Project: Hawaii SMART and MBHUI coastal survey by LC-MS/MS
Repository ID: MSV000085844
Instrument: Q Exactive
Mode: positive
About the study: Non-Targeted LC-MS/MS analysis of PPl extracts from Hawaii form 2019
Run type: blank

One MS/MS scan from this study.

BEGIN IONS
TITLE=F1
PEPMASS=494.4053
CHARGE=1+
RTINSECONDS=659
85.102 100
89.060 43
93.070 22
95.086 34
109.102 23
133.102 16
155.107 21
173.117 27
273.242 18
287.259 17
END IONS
Ion C26H56NO7+, likely [M+NH4]+ of C26H52O7; structure open. Confidence 0.97.
Peaks:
  287.259 = C17H35O3+
  173.117 = C9H17O3+
  155.107 = C9H15O2+
  133.102 = C10H13+
  109.102 = C8H13+
  95.086 = C7H11+
  93.070 = C7H9+
  85.102 = C6H13+
